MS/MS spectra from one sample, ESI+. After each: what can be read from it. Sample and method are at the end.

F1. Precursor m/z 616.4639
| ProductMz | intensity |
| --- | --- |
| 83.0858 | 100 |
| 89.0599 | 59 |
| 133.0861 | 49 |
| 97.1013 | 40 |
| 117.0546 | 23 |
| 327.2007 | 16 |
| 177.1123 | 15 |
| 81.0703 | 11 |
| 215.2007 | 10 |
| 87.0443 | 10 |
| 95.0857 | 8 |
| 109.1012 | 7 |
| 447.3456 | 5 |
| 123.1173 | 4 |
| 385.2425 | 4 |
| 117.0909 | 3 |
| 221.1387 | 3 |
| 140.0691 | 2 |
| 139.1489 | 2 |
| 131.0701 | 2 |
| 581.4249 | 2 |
C30H66NO11+; most likely C30H62O11 as [M+NH4]+. No structure assigned. Observed at 8.9 min.
Peaks:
81.0703: C6H9+
83.0858: C6H11+
87.0443: C4H7O2+
89.0599: C4H9O2+
95.0857: C7H11+
97.1013: C7H13+
109.1012: C8H13+
117.0546: C5H9O3+
123.1173: C9H15+
133.0861: C6H13O3+
177.1123: C8H17O4+
215.2007: C13H27O2+
327.2007: C14H31O8+
385.2425: C17H37O9+
Chance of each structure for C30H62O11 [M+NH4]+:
CCCCCCCCCCC(O)COCCOCCOCCOCCOCCOCCOCCOCCOCCO, p=9%
CCCCCCCCOCC(C)OCC(C)OCCOCCOCCOCCOCCOCCOCCOCCO (in silico), p=9%
none of these, p=82%

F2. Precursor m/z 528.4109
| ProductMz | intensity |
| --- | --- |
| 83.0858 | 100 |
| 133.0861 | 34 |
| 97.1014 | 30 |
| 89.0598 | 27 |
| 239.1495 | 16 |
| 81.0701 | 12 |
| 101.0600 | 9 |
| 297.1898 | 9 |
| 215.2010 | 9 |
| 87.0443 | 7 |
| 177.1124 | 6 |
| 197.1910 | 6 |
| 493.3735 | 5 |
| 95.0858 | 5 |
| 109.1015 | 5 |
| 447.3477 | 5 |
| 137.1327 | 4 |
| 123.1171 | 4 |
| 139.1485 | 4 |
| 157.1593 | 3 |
C26H58NO9+; most likely C26H54O9 as [M+NH4]+. No structure assigned. Class: Organooxygen compounds. Observed at 8.9 min.
Peaks:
81.0701: C6H9+
83.0858: C6H11+
87.0443: C4H7O2+
89.0598: C4H9O2+
95.0858: C7H11+
97.1014: C7H13+
101.0600: C5H9O2+
109.1015: C8H13+
123.1171: C9H15+
133.0861: C6H13O3+
137.1327: C10H17+
177.1124: C8H17O4+
197.1910: C13H25O+
215.2010: C13H27O2+
239.1495: C10H23O6+
493.3735: C26H53O8+

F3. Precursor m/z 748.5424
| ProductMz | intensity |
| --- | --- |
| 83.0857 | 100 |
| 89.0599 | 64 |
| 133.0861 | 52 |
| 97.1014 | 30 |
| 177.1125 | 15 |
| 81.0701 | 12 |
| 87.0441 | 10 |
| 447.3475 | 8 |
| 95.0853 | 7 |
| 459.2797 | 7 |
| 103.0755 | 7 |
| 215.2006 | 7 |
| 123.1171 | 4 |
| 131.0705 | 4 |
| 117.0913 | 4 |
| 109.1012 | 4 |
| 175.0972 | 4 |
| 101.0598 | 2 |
C36H78NO14+; most likely C36H74O14 as [M+NH4]+. No structure assigned. Class: Organooxygen compounds. Observed at 9.0 min.
Peaks:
81.0701: C6H9+
83.0857: C6H11+
87.0441: C4H7O2+
89.0599: C4H9O2+
95.0853: C7H11+
97.1014: C7H13+
103.0755: C5H11O2+
109.1012: C8H13+
117.0913: C6H13O2+
123.1171: C9H15+
131.0705: C6H11O3+
133.0861: C6H13O3+
175.0972: C8H15O4+
177.1125: C8H17O4+
215.2006: C13H27O2+
459.2797: C20H43O11+

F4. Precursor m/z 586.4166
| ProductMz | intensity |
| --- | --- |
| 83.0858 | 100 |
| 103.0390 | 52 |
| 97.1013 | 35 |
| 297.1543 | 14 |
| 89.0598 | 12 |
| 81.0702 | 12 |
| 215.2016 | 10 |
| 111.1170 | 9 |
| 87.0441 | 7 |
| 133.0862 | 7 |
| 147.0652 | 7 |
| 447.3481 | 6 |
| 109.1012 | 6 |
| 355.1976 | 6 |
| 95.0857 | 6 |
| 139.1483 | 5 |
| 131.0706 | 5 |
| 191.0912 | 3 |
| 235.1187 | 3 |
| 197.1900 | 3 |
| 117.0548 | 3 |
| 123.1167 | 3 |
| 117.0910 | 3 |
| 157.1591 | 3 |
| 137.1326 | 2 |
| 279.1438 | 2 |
C28H60NO11+; most likely C28H56O11 as [M+NH4]+. No structure assigned. Class: Carboxylic acids and derivatives. Observed at 9.1 min.
Peaks:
81.0702: C6H9+
83.0858: C6H11+
87.0441: C4H7O2+
89.0598: C4H9O2+
95.0857: C7H11+
97.1013: C7H13+
103.0390: C4H7O3+
109.1012: C8H13+
111.1170: C8H15+
131.0706: C6H11O3+
133.0862: C6H13O3+
139.1483: C10H19+
147.0652: C6H11O4+
215.2016: C13H27O2+
297.1543: C12H25O8+
355.1976: C15H31O9+

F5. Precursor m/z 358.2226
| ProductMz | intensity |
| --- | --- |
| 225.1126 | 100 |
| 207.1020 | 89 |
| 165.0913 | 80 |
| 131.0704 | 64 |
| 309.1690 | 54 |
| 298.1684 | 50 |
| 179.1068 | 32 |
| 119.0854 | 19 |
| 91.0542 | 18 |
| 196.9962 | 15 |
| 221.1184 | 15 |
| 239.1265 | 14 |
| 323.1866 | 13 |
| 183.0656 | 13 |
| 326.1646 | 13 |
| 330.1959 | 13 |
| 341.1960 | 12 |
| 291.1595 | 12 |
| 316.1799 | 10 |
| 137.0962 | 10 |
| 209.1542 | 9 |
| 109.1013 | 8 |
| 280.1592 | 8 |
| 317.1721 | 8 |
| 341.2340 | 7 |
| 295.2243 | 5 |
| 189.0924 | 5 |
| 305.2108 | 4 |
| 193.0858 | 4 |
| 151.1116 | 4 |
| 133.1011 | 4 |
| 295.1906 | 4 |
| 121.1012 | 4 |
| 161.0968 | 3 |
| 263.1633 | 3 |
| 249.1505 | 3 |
C18H32NO6+; most likely C18H28O6 as [M+NH4]+. No structure assigned. Observed at 9.3 min.
Peaks:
91.0542: C7H7+
109.1013: C8H13+
119.0854: C9H11+
131.0704: C6H11O3+
133.1011: C10H13+
137.0962: C9H13O+
151.1116: C10H15O+
165.0913: C10H13O2+
179.1068: C11H15O2+
183.0656: C9H11O4+
193.0858: C11H13O3+
209.1542: C13H21O2+
225.1126: C12H17O4+
291.1595: C17H23O4+
309.1690: C17H25O5+
323.1866: C18H27O5+
341.1960: C18H29O6+

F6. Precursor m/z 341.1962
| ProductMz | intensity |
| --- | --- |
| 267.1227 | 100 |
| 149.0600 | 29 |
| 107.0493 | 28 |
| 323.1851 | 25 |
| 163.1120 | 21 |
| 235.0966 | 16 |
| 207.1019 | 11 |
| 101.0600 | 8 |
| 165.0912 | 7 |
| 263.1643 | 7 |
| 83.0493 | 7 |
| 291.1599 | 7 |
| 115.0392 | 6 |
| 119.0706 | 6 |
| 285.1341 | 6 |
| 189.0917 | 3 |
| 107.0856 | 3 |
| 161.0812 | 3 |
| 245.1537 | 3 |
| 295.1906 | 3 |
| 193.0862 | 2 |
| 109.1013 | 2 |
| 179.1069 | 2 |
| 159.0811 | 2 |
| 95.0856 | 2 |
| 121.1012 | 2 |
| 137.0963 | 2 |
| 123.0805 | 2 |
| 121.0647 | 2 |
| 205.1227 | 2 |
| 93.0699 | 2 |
The ion is C18H29O6+. Observed at 9.4 min.
Peaks:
83.0493: C5H7O+
101.0600: C5H9O2+
107.0493: C7H7O+
115.0392: C5H7O3+
119.0706: C5H11O3+
149.0600: C9H9O2+
163.1120: C11H15O+
165.0912: C10H13O2+
207.1019: C12H15O3+
263.1643: C16H23O3+
267.1227: C14H19O5+
285.1341: C14H21O6+
291.1599: C17H23O4+
323.1851: C18H27O5+

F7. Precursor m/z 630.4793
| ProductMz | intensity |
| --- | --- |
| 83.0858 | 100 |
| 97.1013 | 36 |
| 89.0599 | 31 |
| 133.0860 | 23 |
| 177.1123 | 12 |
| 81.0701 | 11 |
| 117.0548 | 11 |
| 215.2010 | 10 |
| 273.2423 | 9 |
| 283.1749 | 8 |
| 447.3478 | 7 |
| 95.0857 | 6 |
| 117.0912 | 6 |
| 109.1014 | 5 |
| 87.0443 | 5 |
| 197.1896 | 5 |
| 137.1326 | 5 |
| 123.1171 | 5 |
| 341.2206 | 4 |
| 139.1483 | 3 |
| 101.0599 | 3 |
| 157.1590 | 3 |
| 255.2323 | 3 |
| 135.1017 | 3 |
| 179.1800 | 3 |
C31H68NO11+; most likely C31H64O11 as [M+NH4]+. No structure assigned. Class: Organooxygen compounds. Observed at 9.4 min.
Peaks:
81.0701: C6H9+
83.0858: C6H11+
87.0443: C4H7O2+
89.0599: C4H9O2+
95.0857: C7H11+
97.1013: C7H13+
109.1014: C8H13+
117.0548: C5H9O3+
117.0912: C6H13O2+
123.1171: C9H15+
133.0860: C6H13O3+
137.1326: C10H17+
177.1123: C8H17O4+
197.1896: C13H25O+
215.2010: C13H27O2+
273.2423: C16H33O3+
283.1749: C12H27O7+

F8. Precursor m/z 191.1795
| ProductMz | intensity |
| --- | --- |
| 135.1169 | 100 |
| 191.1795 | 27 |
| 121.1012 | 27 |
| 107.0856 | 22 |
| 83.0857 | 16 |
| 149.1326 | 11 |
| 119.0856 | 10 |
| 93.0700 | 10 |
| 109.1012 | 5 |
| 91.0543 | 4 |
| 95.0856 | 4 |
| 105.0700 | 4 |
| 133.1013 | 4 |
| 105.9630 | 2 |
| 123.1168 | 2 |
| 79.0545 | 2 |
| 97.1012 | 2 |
The ion is C14H23+. Observed at 9.4 min.
Peaks:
83.0857: C6H11+
91.0543: C7H7+
93.0700: C7H9+
95.0856: C7H11+
107.0856: C8H11+
109.1012: C8H13+
119.0856: C9H11+
121.1012: C9H13+
135.1169: C10H15+
149.1326: C11H17+
191.1795: C14H23+ (precursor)

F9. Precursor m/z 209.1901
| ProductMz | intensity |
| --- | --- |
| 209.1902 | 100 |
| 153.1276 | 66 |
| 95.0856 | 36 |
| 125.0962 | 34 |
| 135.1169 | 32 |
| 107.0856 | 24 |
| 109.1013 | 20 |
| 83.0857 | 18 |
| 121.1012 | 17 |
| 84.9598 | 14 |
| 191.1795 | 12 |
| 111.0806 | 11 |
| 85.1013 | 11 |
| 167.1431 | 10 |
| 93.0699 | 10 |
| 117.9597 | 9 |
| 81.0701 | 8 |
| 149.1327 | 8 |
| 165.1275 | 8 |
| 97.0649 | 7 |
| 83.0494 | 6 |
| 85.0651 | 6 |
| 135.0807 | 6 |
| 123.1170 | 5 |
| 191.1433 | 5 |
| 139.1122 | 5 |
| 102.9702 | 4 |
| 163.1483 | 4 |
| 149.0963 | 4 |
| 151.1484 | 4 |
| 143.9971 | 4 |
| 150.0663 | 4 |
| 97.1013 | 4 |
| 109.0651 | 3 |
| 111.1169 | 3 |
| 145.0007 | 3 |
The ion is C14H25O+. Observed at 9.4 min.
Peaks:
81.0701: C6H9+
83.0494: C5H7O+
83.0857: C6H11+
85.0651: C5H9O+
85.1013: C6H13+
93.0699: C7H9+
95.0856: C7H11+
97.0649: C6H9O+
97.1013: C7H13+
107.0856: C8H11+
109.0651: C7H9O+
109.1013: C8H13+
111.0806: C7H11O+
111.1169: C8H15+
121.1012: C9H13+
123.1170: C9H15+
125.0962: C8H13O+
135.1169: C10H15+
139.1122: C9H15O+
149.1327: C11H17+
151.1484: C11H19+
153.1276: C10H17O+
163.1483: C12H19+
165.1275: C11H17O+
167.1431: C11H19O+
191.1795: C14H23+
209.1902: C14H25O+ (precursor)

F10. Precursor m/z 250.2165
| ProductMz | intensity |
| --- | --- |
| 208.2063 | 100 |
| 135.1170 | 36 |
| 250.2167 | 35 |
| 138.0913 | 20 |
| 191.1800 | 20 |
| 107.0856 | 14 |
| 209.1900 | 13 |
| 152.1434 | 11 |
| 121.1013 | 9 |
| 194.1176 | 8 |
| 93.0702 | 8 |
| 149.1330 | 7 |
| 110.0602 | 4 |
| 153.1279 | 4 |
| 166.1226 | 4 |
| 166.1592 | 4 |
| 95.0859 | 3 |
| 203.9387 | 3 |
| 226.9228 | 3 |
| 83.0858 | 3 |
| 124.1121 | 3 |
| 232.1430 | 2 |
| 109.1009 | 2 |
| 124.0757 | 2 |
The ion is C16H28NO+. Observed at 9.4 min.
Peaks:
93.0702: C7H9+
107.0856: C8H11+
121.1013: C9H13+
135.1170: C10H15+
138.0913: C8H12NO+
149.1330: C11H17+
152.1434: C10H18N+
191.1800: C14H23+
208.2063: C14H26N+
209.1900: C14H25O+
250.2167: C16H28NO+ (precursor)

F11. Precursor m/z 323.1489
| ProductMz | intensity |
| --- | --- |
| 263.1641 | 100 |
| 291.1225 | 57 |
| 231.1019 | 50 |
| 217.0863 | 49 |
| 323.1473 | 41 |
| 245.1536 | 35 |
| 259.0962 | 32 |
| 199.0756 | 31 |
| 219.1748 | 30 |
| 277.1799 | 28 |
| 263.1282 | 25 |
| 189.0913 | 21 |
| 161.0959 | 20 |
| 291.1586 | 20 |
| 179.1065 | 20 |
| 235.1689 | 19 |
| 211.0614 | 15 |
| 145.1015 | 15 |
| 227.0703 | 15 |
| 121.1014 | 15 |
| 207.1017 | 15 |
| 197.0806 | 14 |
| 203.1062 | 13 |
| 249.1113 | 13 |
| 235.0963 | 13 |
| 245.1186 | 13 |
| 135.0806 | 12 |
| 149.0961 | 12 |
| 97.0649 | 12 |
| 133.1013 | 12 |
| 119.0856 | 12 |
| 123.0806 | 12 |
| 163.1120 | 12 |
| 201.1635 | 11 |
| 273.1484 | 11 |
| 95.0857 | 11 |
The ion is C17H23O6+. Observed at 9.5 min.
Peaks:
95.0857: C7H11+
97.0649: C6H9O+
119.0856: C9H11+
121.1014: C9H13+
123.0806: C8H11O+
133.1013: C10H13+
135.0806: C9H11O+
145.1015: C11H13+
149.0961: C10H13O+
161.0959: C11H13O+
163.1120: C11H15O+
179.1065: C11H15O2+
189.0913: C12H13O2+
197.0806: C10H13O4+
201.1635: C15H21+
203.1062: C13H15O2+
207.1017: C12H15O3+
217.0863: C13H13O3+
227.0703: C14H11O3+
231.1019: C14H15O3+
235.0963: C13H15O4+
235.1689: C15H23O2+
245.1536: C16H21O2+
259.0962: C15H15O4+
263.1282: C15H19O4+
291.1225: C16H19O5+
323.1473: C17H23O6+ (precursor)

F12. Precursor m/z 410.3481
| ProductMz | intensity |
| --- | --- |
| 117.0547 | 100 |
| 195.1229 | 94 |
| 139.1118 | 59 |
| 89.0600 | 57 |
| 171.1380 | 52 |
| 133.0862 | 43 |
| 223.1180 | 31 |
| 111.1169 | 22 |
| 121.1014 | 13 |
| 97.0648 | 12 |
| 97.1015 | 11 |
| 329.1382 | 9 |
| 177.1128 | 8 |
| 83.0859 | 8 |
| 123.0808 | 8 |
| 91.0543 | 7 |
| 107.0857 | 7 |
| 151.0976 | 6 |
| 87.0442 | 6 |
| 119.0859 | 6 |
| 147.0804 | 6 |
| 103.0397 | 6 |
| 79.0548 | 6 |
C21H48NO6+; most likely C21H44O6 as [M+NH4]+. No structure assigned. Observed at 9.6 min.
Peaks:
79.0548: C6H7+
83.0859: C6H11+
87.0442: C4H7O2+
91.0543: C7H7+
97.0648: C6H9O+
97.1015: C7H13+
103.0397: C4H7O3+
107.0857: C8H11+
111.1169: C8H15+
117.0547: C5H9O3+
119.0859: C9H11+
121.1014: C9H13+
123.0808: C8H11O+
139.1118: C9H15O+
147.0804: C10H11O+
151.0976: C6H15O4+
171.1380: C10H19O2+
195.1229: C8H19O5+
223.1180: C9H19O6+

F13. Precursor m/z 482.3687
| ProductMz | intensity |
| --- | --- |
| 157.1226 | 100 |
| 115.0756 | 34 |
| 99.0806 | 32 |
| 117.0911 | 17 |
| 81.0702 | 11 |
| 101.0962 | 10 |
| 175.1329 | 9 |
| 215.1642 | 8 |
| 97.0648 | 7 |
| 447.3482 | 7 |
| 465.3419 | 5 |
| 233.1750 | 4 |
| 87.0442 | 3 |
C24H52NO8+; most likely C24H48O8 as [M+NH4]+. No structure assigned. Observed at 9.7 min.
Peaks:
81.0702: C6H9+
97.0648: C6H9O+
99.0806: C6H11O+
101.0962: C6H13O+
115.0756: C6H11O2+
117.0911: C6H13O2+
157.1226: C9H17O2+
175.1329: C9H19O3+
215.1642: C12H23O3+
233.1750: C12H25O4+
465.3419: C24H49O8+
Chance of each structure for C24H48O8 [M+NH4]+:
C=CCOCC(C)OCC(C)OCC(C)OCC(C)OCC(C)OCC(C)OCC(C)O (in silico), p=16%
1,5,9,13,17,21,25,29-octaoxacyclodotriacontane, C1COCCCOCCCOCCCOCCCOCCCOCCCOCCCOC1, p=5%
CCC(C)(C)C(=O)OCCCOCCCOCCCOCCCOCCCOCCCO, p=5%
none of these, p=74%

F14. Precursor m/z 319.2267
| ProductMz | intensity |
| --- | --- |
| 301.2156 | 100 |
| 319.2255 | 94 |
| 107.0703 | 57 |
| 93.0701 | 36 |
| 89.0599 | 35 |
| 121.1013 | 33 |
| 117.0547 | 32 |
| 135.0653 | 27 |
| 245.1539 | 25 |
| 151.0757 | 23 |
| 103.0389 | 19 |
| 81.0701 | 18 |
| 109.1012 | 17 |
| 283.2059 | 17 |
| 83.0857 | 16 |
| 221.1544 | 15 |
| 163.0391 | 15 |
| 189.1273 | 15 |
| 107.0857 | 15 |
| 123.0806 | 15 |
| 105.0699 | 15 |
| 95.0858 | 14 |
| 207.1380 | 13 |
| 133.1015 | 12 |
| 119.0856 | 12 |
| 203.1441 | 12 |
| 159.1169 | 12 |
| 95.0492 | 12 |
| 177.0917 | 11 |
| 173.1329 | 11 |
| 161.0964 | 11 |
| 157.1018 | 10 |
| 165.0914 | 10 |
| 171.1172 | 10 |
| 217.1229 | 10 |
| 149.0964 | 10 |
The ion is C20H31O3+. Observed at 9.8 min.
Peaks:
81.0701: C6H9+
83.0857: C6H11+
93.0701: C7H9+
95.0492: C6H7O+
95.0858: C7H11+
103.0389: C4H7O3+
105.0699: C8H9+
107.0703: C4H11O3+
107.0857: C8H11+
109.1012: C8H13+
117.0547: C5H9O3+
119.0856: C9H11+
121.1013: C9H13+
123.0806: C8H11O+
133.1015: C10H13+
149.0964: C10H13O+
151.0757: C9H11O2+
157.1018: C12H13+
159.1169: C12H15+
161.0964: C11H13O+
163.0391: C9H7O3+
165.0914: C10H13O2+
171.1172: C13H15+
173.1329: C13H17+
177.0917: C11H13O2+
189.1273: C13H17O+
203.1441: C14H19O+
207.1380: C13H19O2+
217.1229: C14H17O2+
221.1544: C14H21O2+
245.1539: C16H21O2+
283.2059: C20H27O+
301.2156: C20H29O2+
319.2255: C20H31O3+ (precursor)

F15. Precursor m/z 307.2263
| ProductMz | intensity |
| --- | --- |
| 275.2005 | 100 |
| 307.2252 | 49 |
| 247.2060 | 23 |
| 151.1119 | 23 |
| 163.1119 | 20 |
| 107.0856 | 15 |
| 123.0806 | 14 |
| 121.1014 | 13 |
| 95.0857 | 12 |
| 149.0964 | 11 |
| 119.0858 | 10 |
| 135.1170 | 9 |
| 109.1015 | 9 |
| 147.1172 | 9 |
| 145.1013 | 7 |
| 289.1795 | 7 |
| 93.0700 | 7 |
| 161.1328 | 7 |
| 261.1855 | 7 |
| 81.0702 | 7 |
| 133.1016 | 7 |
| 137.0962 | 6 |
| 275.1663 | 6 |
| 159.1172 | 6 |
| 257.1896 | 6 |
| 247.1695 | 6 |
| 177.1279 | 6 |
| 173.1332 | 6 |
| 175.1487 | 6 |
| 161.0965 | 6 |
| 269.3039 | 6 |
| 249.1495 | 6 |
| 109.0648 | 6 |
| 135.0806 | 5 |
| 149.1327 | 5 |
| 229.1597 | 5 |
Level 3: related to the [M+H]+ ion of 8-[3-oxo-2-[(E)-pent-2-enyl]cyclopenten-1-yl]octanoic acid, CCC=CCC1=C(CCCCCCCC(=O)O)CCC1=O, with +CH2 (+14.0157 Da). 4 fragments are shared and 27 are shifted. That gives C19H30O3 ([M+H]+). The scaffold is a hypothesis. Observed at 9.8 min.
Peaks:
81.0702: C6H9+
93.0700: C7H9+
95.0857: C7H11+
107.0856: C8H11+
109.0648: C7H9O+
109.1015: C8H13+
119.0858: C9H11+
121.1014: C9H13+
123.0806: C8H11O+
133.1016: C10H13+
135.0806: C9H11O+
135.1170: C10H15+
137.0962: C9H13O+
145.1013: C11H13+
147.1172: C11H15+
149.0964: C10H13O+
149.1327: C11H17+
151.1119: C10H15O+
159.1172: C12H15+
161.0965: C11H13O+
161.1328: C12H17+
163.1119: C11H15O+
173.1332: C13H17+
177.1279: C12H17O+
247.1695: C16H23O2+
247.2060: C17H27O+
257.1896: C18H25O+
275.2005: C18H27O2+
307.2252: C19H31O3+ (precursor)

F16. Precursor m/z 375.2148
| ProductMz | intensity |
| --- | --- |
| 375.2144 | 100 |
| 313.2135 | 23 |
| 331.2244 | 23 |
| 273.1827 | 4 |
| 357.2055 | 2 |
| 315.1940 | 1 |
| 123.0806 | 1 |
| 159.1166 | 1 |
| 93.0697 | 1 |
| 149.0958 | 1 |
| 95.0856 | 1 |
C20H32NaO5+; most likely C20H32O5 as [M+Na]+. No structure assigned. Observed at 9.9 min.
Peaks:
273.1827: C16H26NaO2+
313.2135: C19H30NaO2+
331.2244: C19H32NaO3+
375.2144: C20H32NaO5+ (precursor)
Chance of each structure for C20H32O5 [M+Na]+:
Neorustmicin D, CCC1OC(=O)C(C)C(O)C(=O)CC(C)=CC(C)C(O)C(C)=CC1C, p=16%
Narbonolide, CCC1OC(=O)C(C)C(=O)C(C)C(O)C(C)CC(C)C(=O)C=CC1C, p=8%
Neorustmicin C, CCC1OC(=O)C(C)C(O)C(C)=CC(=O)CC(C)C(O)C(C)=CC1C, p=7%
none of these, p=69%

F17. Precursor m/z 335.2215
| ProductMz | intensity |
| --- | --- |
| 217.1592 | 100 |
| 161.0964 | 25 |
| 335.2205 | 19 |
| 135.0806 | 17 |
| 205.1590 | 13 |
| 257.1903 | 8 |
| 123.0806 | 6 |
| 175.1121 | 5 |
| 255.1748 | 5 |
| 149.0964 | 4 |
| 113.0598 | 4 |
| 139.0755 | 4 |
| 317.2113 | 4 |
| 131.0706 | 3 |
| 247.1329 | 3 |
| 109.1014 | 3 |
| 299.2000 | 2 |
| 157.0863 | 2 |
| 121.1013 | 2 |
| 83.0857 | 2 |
The ion is C20H31O4+. Observed at 10.0 min.
Peaks:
113.0598: C6H9O2+
123.0806: C8H11O+
135.0806: C9H11O+
149.0964: C10H13O+
161.0964: C11H13O+
175.1121: C12H15O+
205.1590: C14H21O+
217.1592: C15H21O+
255.1748: C18H23O+
257.1903: C18H25O+
335.2205: C20H31O4+ (precursor)

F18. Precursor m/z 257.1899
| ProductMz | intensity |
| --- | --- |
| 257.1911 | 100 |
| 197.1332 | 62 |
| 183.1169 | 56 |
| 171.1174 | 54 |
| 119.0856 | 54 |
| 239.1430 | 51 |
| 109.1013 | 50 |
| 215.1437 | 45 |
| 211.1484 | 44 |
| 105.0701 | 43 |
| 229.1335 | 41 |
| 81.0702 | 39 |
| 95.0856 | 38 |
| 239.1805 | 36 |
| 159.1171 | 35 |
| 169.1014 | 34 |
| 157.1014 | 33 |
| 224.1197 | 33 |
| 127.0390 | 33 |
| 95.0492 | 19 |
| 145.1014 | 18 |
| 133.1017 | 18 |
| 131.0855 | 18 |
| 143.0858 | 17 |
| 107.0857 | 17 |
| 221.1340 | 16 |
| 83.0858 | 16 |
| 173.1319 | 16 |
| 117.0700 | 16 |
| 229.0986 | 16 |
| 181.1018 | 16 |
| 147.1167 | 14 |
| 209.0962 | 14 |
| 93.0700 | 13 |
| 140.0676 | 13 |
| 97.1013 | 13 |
The ion is C18H25O+. Observed at 10.2 min.
Peaks:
81.0702: C6H9+
83.0858: C6H11+
93.0700: C7H9+
95.0492: C6H7O+
95.0856: C7H11+
97.1013: C7H13+
105.0701: C8H9+
107.0857: C8H11+
109.1013: C8H13+
117.0700: C9H9+
119.0856: C9H11+
131.0855: C10H11+
133.1017: C10H13+
143.0858: C11H11+
145.1014: C11H13+
147.1167: C11H15+
157.1014: C12H13+
159.1171: C12H15+
169.1014: C13H13+
171.1174: C13H15+
173.1319: C13H17+
183.1169: C14H15+
197.1332: C15H17+
211.1484: C16H19+
215.1437: C15H19O+
239.1805: C18H23+
257.1911: C18H25O+ (precursor)

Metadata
Source: Pseudo-nitzschia subpacifica
Acquired on: Q-Exactive
Run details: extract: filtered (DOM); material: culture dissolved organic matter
Project: Pseudonitzschia Metabolomes
Tags: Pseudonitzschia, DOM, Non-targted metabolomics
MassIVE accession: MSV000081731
